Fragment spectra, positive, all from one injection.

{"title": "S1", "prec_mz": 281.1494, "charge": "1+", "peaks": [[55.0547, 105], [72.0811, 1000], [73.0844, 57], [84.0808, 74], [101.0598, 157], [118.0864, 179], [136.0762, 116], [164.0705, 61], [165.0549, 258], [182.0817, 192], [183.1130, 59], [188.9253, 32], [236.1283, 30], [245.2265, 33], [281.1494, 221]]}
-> [M+H]+ of C14H20N2O4. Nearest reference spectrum Val-Tyr, CC(C)C(N)C(=O)NC(Cc1ccc(O)cc1)C(=O)O; the fit is partial, so an isomer is as likely. (Carboxylic acids and derivatives). It comes off at 73 s.
Peak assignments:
- 55.0547 C4H7+
- 72.0811 C4H10N+
- 136.0762 C8H10NO+
- 165.0549 C9H9O3+
- 182.0817 C9H12NO3+ (C5H9NO lost)
- 281.1494 C14H21N2O4+ (precursor)

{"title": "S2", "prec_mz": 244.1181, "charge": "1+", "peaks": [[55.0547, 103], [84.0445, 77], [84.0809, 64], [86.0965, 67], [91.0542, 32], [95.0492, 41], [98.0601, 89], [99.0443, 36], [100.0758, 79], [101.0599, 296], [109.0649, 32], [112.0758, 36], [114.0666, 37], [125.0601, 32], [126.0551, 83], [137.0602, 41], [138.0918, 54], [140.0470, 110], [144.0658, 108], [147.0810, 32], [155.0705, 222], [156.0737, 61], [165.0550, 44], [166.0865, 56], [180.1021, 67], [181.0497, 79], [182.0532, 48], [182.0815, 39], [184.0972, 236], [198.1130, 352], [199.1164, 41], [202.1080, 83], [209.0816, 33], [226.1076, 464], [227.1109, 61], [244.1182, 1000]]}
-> Ion formula C11H18NO5+; adduct and structure open. Estimated probability 0.99. It comes off at 76 s.
Possible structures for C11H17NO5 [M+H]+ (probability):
- CC(C)C(NC(=O)CC=CCC(=O)O)C(=O)O (in silico) (0.07)
- 2-(cyclobutanecarbonylamino)hexanedioic acid, O=C(O)CCCC(NC(=O)C1CCC1)C(=O)O (0.05)
- other (0.88)
Peak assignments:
- 55.0547 C4H7+
- 84.0445 C4H6NO+
- 84.0809 C5H10N+
- 86.0965 C5H12N+
- 91.0542 C7H7+
- 95.0492 C6H7O+
- 98.0601 C5H8NO+
- 99.0443 C5H7O2+
- 100.0758 C5H10NO+
- 101.0599 C5H9O2+
- 109.0649 C7H9O+
- 112.0758 C6H10NO+
- 125.0601 C7H9O2+
- 126.0551 C6H8NO2+
- 137.0602 C8H9O2+
- 138.0918 C8H12NO+
- 140.0470 C7H8O3+•
- 144.0658 C6H10NO3+
- 147.0810 C10H11O+ (CH7NO4 lost)
- 155.0705 C8H11O3+ (C3H7NO2 lost)
- 165.0550 C9H9O3+ (C2H9NO2 lost)
- 166.0865 C9H12NO2+ (C2H6O3 lost)
- 180.1021 C10H14NO2+ (CH2O2 + H2O lost)
- 181.0497 C9H9O4+ (C2H9NO lost)
- 182.0815 C9H12NO3+ (C2H6O2 lost)
- 184.0972 C9H14NO3+ (C2H4O2 lost)
- 198.1130 C10H16NO3+ (CH2O2 lost)
- 202.1080 C9H16NO4+ (C2H2O lost)
- 209.0816 C11H13O4+ (H2O + NH3 lost)
- 226.1076 C11H16NO4+ (H2O lost)
- 244.1182 C11H18NO5+ (precursor)

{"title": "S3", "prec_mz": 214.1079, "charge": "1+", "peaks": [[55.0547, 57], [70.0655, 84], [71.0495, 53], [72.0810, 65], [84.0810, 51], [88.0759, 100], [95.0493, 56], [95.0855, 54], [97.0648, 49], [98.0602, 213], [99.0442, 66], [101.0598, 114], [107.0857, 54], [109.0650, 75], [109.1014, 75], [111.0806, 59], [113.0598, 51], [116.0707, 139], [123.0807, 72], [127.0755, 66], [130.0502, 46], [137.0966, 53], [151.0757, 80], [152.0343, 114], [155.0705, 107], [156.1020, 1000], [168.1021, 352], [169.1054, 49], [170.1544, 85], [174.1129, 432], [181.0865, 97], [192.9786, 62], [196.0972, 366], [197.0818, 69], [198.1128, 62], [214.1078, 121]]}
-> Ion formula C10H16NO4+; adduct and structure open. Estimated probability 1.00. It comes off at 76 s.
Peak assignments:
- 55.0547 C4H7+
- 70.0655 C4H8N+
- 71.0495 C4H7O+
- 72.0810 C4H10N+
- 84.0810 C5H10N+
- 88.0759 C4H10NO+
- 95.0493 C6H7O+
- 95.0855 C7H11+
- 97.0648 C6H9O+
- 98.0602 C5H8NO+
- 99.0442 C5H7O2+
- 101.0598 C5H9O2+
- 107.0857 C8H11+
- 109.0650 C7H9O+
- 109.1014 C8H13+
- 111.0806 C7H11O+
- 113.0598 C6H9O2+
- 116.0707 C5H10NO2+ (C5H6O2 lost)
- 123.0807 C8H11O+ (C2H5NO3 lost)
- 127.0755 C7H11O2+ (C3H5NO2 lost)
- 130.0502 C5H8NO3+ (C5H8O lost)
- 137.0966 C9H13O+ (CH3NO3 lost)
- 151.0757 C9H11O2+ (CH5NO2 lost)
- 152.0343 C7H6NO3+ (C3H10O lost)
- 155.0705 C8H11O3+ (C2H5NO lost)
- 156.1020 C8H14NO2+ (C2H2O2 lost)
- 168.1021 C9H14NO2+ (CH2O2 lost)
- 196.0972 C10H14NO3+ (H2O lost)
- 197.0818 C10H13O4+ (NH3 lost)
- 214.1078 C10H16NO4+ (precursor)

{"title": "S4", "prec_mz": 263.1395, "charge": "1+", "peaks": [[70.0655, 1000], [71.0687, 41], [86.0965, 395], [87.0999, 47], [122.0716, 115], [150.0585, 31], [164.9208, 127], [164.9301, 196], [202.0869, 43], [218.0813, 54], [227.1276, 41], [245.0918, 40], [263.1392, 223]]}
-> Likely formula C14H18N2O3 ([M+H]+, ion C14H19N2O3+). Estimated probability 0.95. It comes off at 79 s.
Possible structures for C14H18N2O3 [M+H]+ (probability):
- Prolylyphenylalanine, O=C(O)C(Cc1ccccc1)NC(=O)C1CCCN1 (0.45)
- other (0.55)
Peak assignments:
- 70.0655 C4H8N+
- 86.0965 C5H12N+
- 202.0869 C12H12NO2+ (C2H7NO lost)
- 218.0813 C12H12NO3+ (C2H7N lost)
- 263.1392 C14H19N2O3+ (precursor)

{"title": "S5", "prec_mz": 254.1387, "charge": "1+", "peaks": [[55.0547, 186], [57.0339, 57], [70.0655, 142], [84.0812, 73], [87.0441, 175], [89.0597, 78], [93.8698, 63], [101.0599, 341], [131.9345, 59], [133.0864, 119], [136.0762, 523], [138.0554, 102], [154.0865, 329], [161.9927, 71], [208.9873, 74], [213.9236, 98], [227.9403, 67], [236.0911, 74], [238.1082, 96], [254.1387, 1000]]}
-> Ion formula C13H20NO4+; adduct and structure open. Estimated probability 0.96. It comes off at 89 s.
Peak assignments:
- 55.0547 C4H7+
- 57.0339 C3H5O+
- 70.0655 C4H8N+
- 84.0812 C5H10N+
- 87.0441 C4H7O2+
- 89.0597 C4H9O2+
- 101.0599 C5H9O2+
- 133.0864 C6H13O3+
- 136.0762 C8H10NO+
- 138.0554 C7H8NO2+
- 154.0865 C8H12NO2+
- 238.1082 C12H16NO4+ (CH4 lost)
- 254.1387 C13H20NO4+ (precursor)

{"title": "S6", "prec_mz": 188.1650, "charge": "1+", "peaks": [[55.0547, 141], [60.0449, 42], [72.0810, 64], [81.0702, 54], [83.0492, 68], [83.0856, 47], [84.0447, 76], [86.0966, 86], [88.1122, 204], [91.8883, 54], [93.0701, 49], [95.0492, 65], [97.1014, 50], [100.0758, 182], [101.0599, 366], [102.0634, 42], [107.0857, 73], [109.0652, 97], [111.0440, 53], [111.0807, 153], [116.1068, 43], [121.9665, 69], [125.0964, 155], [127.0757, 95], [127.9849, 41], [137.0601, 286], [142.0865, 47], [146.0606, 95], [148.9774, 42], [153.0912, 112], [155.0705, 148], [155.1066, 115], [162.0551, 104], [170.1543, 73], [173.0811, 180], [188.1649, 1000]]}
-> Likely formula C10H21NO2 ([M+H]+, ion C10H22NO2+). Estimated probability 0.95. It comes off at 95 s.
Possible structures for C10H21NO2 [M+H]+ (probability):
- 5-(3-methylbutylamino)pentanoic acid, CC(C)CCNCCCCC(=O)O (0.06)
- 5-(pentylamino)pentanoic acid, CCCCCNCCCCC(=O)O (0.04)
- other (0.90)
Peak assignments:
- 55.0547 C4H7+
- 60.0449 C2H6NO+
- 72.0810 C4H10N+
- 81.0702 C6H9+
- 83.0492 C5H7O+
- 83.0856 C6H11+
- 84.0447 C4H6NO+
- 86.0966 C5H12N+
- 88.1122 C5H14N+
- 93.0701 C7H9+ (C3H13NO2 lost)
- 95.0492 C6H7O+ (C4H15NO lost)
- 97.1014 C7H13+ (C3H9NO2 lost)
- 100.0758 C5H10NO+ (C5H12O lost)
- 101.0599 C5H9O2+ (C5H13N lost)
- 107.0857 C8H11+ (C2H11NO2 lost)
- 111.0807 C7H11O+ (C3H11NO lost)
- 116.1068 C6H14NO+ (C4H8O lost)
- 125.0964 C8H13O+ (C2H9NO lost)
- 170.1543 C10H20NO+ (H2O lost)
- 188.1649 C10H22NO2+ (precursor)

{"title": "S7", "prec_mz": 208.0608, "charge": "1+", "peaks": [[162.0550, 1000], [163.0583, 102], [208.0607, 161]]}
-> Likely formula C10H9NO4 ([M+H]+, ion C10H10NO4+). Estimated probability 0.94. It comes off at 110 s.
Peak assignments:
- 162.0550 C9H8NO2+ (CH2O2 lost)
- 208.0607 C10H10NO4+ (precursor)

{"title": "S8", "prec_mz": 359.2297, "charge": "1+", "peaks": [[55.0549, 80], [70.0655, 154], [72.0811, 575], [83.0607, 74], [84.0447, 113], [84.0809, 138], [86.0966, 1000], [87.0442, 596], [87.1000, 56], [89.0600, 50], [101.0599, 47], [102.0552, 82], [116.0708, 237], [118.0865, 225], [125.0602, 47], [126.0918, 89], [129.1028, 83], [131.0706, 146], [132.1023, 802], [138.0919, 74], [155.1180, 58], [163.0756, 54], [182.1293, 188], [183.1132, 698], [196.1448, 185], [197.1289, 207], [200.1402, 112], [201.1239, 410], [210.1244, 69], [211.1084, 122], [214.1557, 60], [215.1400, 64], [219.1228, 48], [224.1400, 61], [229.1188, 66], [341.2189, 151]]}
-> Likely formula C16H30N4O5 ([M+H]+, ion C16H31N4O5+). Estimated probability 0.99. It comes off at 126 s.
Peak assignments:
- 55.0549 C4H7+
- 70.0655 C4H8N+
- 72.0811 C4H10N+
- 83.0607 C4H7N2+
- 84.0447 C4H6NO+
- 84.0809 C5H10N+
- 86.0966 C5H12N+
- 87.0442 C4H7O2+
- 89.0600 C4H9O2+
- 101.0599 C5H9O2+
- 102.0552 C4H8NO2+
- 116.0708 C5H10NO2+
- 118.0865 C5H12NO2+
- 125.0602 C7H9O2+
- 126.0918 C7H12NO+
- 129.1028 C6H13N2O+
- 131.0706 C6H11O3+
- 132.1023 C6H14NO2+
- 138.0919 C8H12NO+
- 155.1180 C8H15N2O+
- 163.0756 C10H11O2+
- 182.1293 C9H16N3O+
- 183.1132 C9H15N2O2+
- 196.1448 C10H18N3O+
- 197.1289 C10H17N2O2+
- 200.1402 C9H18N3O2+
- 201.1239 C9H17N2O3+
- 210.1244 C10H16N3O2+
- 211.1084 C10H15N2O3+
- 214.1557 C10H20N3O2+
- 215.1400 C10H19N2O3+
- 219.1228 C10H19O5+
- 224.1400 C11H18N3O2+
- 229.1188 C10H17N2O4+
- 341.2189 C16H29N4O4+ (H2O lost)

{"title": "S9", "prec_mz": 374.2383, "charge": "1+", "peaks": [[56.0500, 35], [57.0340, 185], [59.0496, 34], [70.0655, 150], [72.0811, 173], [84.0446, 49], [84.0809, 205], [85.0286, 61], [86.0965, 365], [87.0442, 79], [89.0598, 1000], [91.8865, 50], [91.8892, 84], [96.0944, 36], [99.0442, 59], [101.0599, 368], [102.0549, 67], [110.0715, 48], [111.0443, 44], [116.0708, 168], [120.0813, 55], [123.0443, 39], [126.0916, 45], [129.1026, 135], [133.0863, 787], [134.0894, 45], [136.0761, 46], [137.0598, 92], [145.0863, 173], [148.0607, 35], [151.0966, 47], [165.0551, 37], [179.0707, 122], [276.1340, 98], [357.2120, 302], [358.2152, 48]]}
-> Ion formula C15H36NO9+; adduct and structure open. Estimated probability 0.99. It comes off at 128 s.
Peak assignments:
- 57.0340 C3H5O+
- 85.0286 C4H5O2+
- 87.0442 C4H7O2+
- 89.0598 C4H9O2+
- 99.0442 C5H7O2+
- 101.0599 C5H9O2+
- 111.0443 C6H7O2+
- 133.0863 C6H13O3+
- 137.0598 C8H9O2+
- 145.0863 C7H13O3+
- 151.0966 C6H15O4+
- 179.0707 C10H11O3+
- 357.2120 C15H33O9+ (NH3 lost)

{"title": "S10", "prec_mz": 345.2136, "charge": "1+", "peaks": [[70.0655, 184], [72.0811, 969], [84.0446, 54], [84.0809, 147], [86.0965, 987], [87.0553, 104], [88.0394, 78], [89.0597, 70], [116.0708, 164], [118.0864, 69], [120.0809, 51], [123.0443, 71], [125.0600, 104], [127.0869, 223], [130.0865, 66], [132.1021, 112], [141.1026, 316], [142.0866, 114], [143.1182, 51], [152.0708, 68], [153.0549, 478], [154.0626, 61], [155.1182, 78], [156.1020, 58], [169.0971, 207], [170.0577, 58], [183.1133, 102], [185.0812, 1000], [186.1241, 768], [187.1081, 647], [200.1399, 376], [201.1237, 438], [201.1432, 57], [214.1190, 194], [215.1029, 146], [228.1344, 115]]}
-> Likely formula C15H28N4O5 ([M+H]+, ion C15H29N4O5+). Estimated probability 0.95. It comes off at 129 s.
Peak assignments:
- 70.0655 C4H8N+
- 72.0811 C4H10N+
- 84.0446 C4H6NO+
- 84.0809 C5H10N+
- 86.0965 C5H12N+
- 87.0553 C3H7N2O+
- 88.0394 C3H6NO2+
- 89.0597 C4H9O2+
- 116.0708 C5H10NO2+
- 118.0864 C5H12NO2+
- 120.0809 C8H10N+
- 123.0443 C7H7O2+
- 125.0600 C7H9O2+
- 127.0869 C6H11N2O+
- 130.0865 C6H12NO2+
- 132.1021 C6H14NO2+
- 141.1026 C7H13N2O+
- 142.0866 C7H12NO2+
- 143.1182 C7H15N2O+
- 152.0708 C8H10NO2+
- 153.0549 C8H9O3+
- 155.1182 C8H15N2O+
- 156.1020 C8H14NO2+
- 169.0971 C8H13N2O2+
- 183.1133 C9H15N2O2+
- 185.0812 C9H13O4+
- 186.1241 C8H16N3O2+
- 187.1081 C8H15N2O3+
- 200.1399 C9H18N3O2+
- 201.1237 C9H17N2O3+
- 214.1190 C9H16N3O3+
- 215.1029 C9H15N2O4+
- 228.1344 C10H18N3O3+

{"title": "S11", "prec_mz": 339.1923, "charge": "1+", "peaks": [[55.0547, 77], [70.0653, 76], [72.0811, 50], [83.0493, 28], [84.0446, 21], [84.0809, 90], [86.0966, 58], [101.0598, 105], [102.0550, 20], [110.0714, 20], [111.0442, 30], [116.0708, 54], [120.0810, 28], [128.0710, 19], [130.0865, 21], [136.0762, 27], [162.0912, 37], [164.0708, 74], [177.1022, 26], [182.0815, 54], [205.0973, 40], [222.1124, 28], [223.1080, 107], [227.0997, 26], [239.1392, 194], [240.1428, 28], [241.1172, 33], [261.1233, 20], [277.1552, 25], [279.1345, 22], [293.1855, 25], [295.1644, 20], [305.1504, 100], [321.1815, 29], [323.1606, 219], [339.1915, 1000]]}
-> Tentative composition C17H27N2O5+. Estimated probability 0.80. It comes off at 130 s.
Peak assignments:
- 55.0547 C4H7+
- 70.0653 C4H8N+
- 72.0811 C4H10N+
- 83.0493 C5H7O+
- 84.0446 C4H6NO+
- 84.0809 C5H10N+
- 86.0966 C5H12N+
- 101.0598 C5H9O2+
- 102.0550 C4H8NO2+
- 111.0442 C6H7O2+
- 116.0708 C5H10NO2+
- 120.0810 C8H10N+
- 128.0710 C6H10NO2+
- 130.0865 C6H12NO2+
- 136.0762 C8H10NO+
- 162.0912 C10H12NO+
- 164.0708 C9H10NO2+
- 177.1022 C10H13N2O+
- 182.0815 C9H12NO3+
- 205.0973 C11H13N2O2+
- 222.1124 C12H16NO3+
- 223.1080 C11H15N2O3+
- 239.1392 C12H19N2O3+
- 261.1233 C14H17N2O3+ (C3H10O2 lost)
- 277.1552 C15H21N2O3+ (C2H6O2 lost)
- 279.1345 C14H19N2O4+ (C3H8O lost)
- 293.1855 C16H25N2O3+ (CH2O2 lost)
- 305.1504 C16H21N2O4+ (CH6O lost)
- 321.1815 C17H25N2O4+ (H2O lost)
- 323.1606 C16H23N2O5+ (CH4 lost)
- 339.1915 C17H27N2O5+ (precursor)

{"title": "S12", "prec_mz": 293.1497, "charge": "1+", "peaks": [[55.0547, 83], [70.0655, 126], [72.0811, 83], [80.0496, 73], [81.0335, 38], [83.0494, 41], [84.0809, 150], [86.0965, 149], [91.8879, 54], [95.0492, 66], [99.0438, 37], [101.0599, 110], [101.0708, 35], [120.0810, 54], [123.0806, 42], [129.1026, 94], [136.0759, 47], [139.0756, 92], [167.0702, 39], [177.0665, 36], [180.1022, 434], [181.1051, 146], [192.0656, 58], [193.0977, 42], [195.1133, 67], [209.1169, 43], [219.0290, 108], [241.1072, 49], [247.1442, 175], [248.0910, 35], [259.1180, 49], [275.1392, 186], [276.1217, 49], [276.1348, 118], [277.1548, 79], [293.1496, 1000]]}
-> Ion formula C15H21N2O4+; adduct and structure open. Estimated probability 0.96. It comes off at 133 s.
Peak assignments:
- 55.0547 C4H7+
- 70.0655 C4H8N+
- 72.0811 C4H10N+
- 80.0496 C5H6N+
- 81.0335 C5H5O+
- 83.0494 C5H7O+
- 84.0809 C5H10N+
- 86.0965 C5H12N+
- 95.0492 C6H7O+
- 99.0438 C5H7O2+
- 101.0599 C5H9O2+
- 101.0708 C4H9N2O+
- 120.0810 C8H10N+
- 123.0806 C8H11O+
- 129.1026 C6H13N2O+
- 136.0759 C8H10NO+
- 139.0756 C8H11O2+
- 167.0702 C9H11O3+
- 177.0665 C9H9N2O2+
- 180.1022 C10H14NO2+
- 192.0656 C10H10NO3+
- 193.0977 C10H13N2O2+
- 195.1133 C10H15N2O2+ (C5H6O2 lost)
- 209.1169 C12H17O3+ (C3H4N2O lost)
- 247.1442 C14H19N2O2+ (CH2O2 lost)
- 275.1392 C15H19N2O3+ (H2O lost)
- 293.1496 C15H21N2O4+ (precursor)

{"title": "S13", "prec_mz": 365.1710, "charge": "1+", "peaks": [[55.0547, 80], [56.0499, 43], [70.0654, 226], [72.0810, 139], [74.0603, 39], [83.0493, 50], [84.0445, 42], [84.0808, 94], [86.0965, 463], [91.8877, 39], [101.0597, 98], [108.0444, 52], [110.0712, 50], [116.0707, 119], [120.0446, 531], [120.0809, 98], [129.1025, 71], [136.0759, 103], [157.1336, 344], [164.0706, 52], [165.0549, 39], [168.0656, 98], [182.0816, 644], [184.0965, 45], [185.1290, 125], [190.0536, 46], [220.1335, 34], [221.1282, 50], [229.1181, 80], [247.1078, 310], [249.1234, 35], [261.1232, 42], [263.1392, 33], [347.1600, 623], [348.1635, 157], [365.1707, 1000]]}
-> Ion formula C18H25N2O6+; adduct and structure open. Estimated probability 0.98. It comes off at 138 s.
Peak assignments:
- 55.0547 C4H7+
- 56.0499 C3H6N+
- 70.0654 C4H8N+
- 72.0810 C4H10N+
- 74.0603 C3H8NO+
- 83.0493 C5H7O+
- 84.0445 C4H6NO+
- 84.0808 C5H10N+
- 86.0965 C5H12N+
- 101.0597 C5H9O2+
- 108.0444 C6H6NO+
- 116.0707 C5H10NO2+
- 120.0446 C7H6NO+
- 120.0809 C8H10N+
- 129.1025 C6H13N2O+
- 136.0759 C8H10NO+
- 157.1336 C8H17N2O+
- 164.0706 C9H10NO2+
- 165.0549 C9H9O3+
- 168.0656 C8H10NO3+
- 182.0816 C9H12NO3+
- 184.0965 C9H14NO3+
- 185.1290 C9H17N2O2+
- 220.1335 C13H18NO2+
- 221.1282 C12H17N2O2+
- 229.1181 C10H17N2O4+
- 247.1078 C13H15N2O3+
- 249.1234 C13H17N2O3+
- 261.1232 C14H17N2O3+
- 263.1392 C14H19N2O3+
- 347.1600 C18H23N2O5+ (H2O lost)
- 365.1707 C18H25N2O6+ (precursor)

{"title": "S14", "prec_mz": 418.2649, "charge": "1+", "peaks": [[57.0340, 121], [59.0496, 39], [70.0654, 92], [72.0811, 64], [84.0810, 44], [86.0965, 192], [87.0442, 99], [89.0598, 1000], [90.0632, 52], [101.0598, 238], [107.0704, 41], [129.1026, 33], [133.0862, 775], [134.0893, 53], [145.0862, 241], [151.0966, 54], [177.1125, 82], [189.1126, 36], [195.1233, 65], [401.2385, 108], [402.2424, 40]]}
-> Likely formula C17H36O10 ([M+NH4]+, ion C17H40NO10+). Estimated probability 0.98. It comes off at 138 s.
Peak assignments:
- 57.0340 C3H5O+
- 87.0442 C4H7O2+
- 89.0598 C4H9O2+
- 101.0598 C5H9O2+
- 107.0704 C4H11O3+
- 133.0862 C6H13O3+
- 145.0862 C7H13O3+
- 151.0966 C6H15O4+
- 177.1125 C8H17O4+
- 195.1233 C8H19O5+
- 401.2385 C17H37O10+ (NH3 lost)

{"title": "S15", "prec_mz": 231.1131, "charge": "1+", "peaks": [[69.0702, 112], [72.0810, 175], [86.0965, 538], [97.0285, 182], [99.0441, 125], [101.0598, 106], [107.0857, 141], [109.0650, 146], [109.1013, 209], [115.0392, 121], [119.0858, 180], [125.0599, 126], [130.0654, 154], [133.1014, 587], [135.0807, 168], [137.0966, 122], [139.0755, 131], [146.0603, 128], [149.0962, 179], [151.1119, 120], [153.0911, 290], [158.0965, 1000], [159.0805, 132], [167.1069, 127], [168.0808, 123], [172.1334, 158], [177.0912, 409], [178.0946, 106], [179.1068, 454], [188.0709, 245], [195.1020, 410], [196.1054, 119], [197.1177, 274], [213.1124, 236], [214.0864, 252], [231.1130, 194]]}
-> Ion formula C13H15N2O2+; adduct and structure open. Estimated probability 1.00. It comes off at 143 s.
Peak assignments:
- 69.0702 C5H9+
- 72.0810 C4H10N+
- 97.0285 C5H5O2+
- 99.0441 C5H7O2+
- 101.0598 C5H9O2+
- 107.0857 C8H11+
- 109.0650 C7H9O+
- 119.0858 C9H11+
- 125.0599 C7H9O2+
- 130.0654 C9H8N+
- 133.1014 C10H13+ (C3H2N2O2 lost)
- 135.0807 C9H11O+ (C4H4N2O lost)
- 137.0966 C9H13O+ (C4H2N2O lost)
- 139.0755 C8H11O2+ (C5H4N2 lost)
- 146.0603 C9H8NO+ (C4H7NO lost)
- 149.0962 C10H13O+ (C3H2N2O lost)
- 153.0911 C9H13O2+ (C4H2N2 lost)
- 158.0965 C11H12N+ (C2H3NO2 lost)
- 159.0805 C11H11O+ (C2H4N2O lost)
- 168.0808 C12H10N+ (CH5NO2 lost)
- 177.0912 C11H13O2+ (C2H2N2 lost)
- 188.0709 C11H10NO2+ (C2H5N lost)
- 214.0864 C13H12NO2+ (NH3 lost)
- 231.1130 C13H15N2O2+ (precursor)

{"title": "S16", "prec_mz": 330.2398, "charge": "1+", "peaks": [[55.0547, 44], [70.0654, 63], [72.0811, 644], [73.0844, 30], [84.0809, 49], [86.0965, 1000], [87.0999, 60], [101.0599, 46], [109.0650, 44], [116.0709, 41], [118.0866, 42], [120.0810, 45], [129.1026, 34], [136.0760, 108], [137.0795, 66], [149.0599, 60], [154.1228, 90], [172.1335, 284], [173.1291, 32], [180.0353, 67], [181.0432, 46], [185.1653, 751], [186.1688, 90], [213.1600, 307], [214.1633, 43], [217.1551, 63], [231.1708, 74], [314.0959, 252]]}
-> Likely formula C16H31N3O4 ([M+H]+, ion C16H32N3O4+). Estimated probability 0.95. It comes off at 143 s.
Peak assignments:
- 55.0547 C4H7+
- 70.0654 C4H8N+
- 72.0811 C4H10N+
- 84.0809 C5H10N+
- 86.0965 C5H12N+
- 101.0599 C5H9O2+
- 109.0650 C7H9O+
- 116.0709 C5H10NO2+
- 118.0866 C5H12NO2+
- 120.0810 C8H10N+
- 136.0760 C8H10NO+
- 149.0599 C9H9O2+
- 154.1228 C9H16NO+
- 172.1335 C9H18NO2+
- 185.1653 C10H21N2O+
- 213.1600 C11H21N2O2+
- 217.1551 C10H21N2O3+
- 231.1708 C11H23N2O3+ (C5H9NO lost)

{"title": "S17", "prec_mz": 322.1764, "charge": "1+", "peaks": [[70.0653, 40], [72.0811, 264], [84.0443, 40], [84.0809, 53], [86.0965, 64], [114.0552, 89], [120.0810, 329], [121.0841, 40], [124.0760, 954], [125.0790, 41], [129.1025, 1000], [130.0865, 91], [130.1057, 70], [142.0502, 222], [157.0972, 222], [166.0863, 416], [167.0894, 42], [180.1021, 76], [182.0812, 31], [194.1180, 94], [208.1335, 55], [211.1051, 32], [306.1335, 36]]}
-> Likely formula C16H23N3O4 ([M+H]+, ion C16H24N3O4+). Estimated probability 0.99. It comes off at 148 s.
Peak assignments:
- 72.0811 C4H10N+
- 84.0443 C4H6NO+
- 84.0809 C5H10N+
- 86.0965 C5H12N+
- 114.0552 C5H8NO2+
- 120.0810 C8H10N+
- 124.0760 C7H10NO+
- 129.1025 C6H13N2O+
- 130.0865 C6H12NO2+
- 142.0502 C6H8NO3+
- 157.0972 C7H13N2O2+
- 166.0863 C9H12NO2+
- 180.1021 C10H14NO2+
- 194.1180 C11H16NO2+
- 208.1335 C12H18NO2+

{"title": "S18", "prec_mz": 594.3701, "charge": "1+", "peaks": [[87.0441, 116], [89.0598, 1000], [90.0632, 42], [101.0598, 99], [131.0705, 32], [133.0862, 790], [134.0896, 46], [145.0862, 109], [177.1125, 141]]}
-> Likely formula C25H52O14 ([M+NH4]+, ion C25H56NO14+). Class: Glycerolipids. Estimated probability 0.97. It comes off at 159 s.
Possible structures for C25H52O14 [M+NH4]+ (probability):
- OCCOCCOCCOCCOCCOCCOCC(O)COCCOCCOCCOCCOCCO (in silico) (0.07)
- OCCOCCOCCOCCOCCOCCOCCOCCOCCOCCOCCOCC(O)CO (in silico) (0.05)
- COC(O)COCCOCCOCCOCCOCCOCCOCCOCCOCCOCCOCCO (0.04)
- OCCOCCOCCOCCOCCOCCOCCOCC(O)COCCOCCOCCOCCO (in silico) (0.03)
- other (0.81)
Peak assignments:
- 87.0441 C4H7O2+
- 89.0598 C4H9O2+
- 101.0598 C5H9O2+
- 133.0862 C6H13O3+
- 145.0862 C7H13O3+
- 177.1125 C8H17O4+
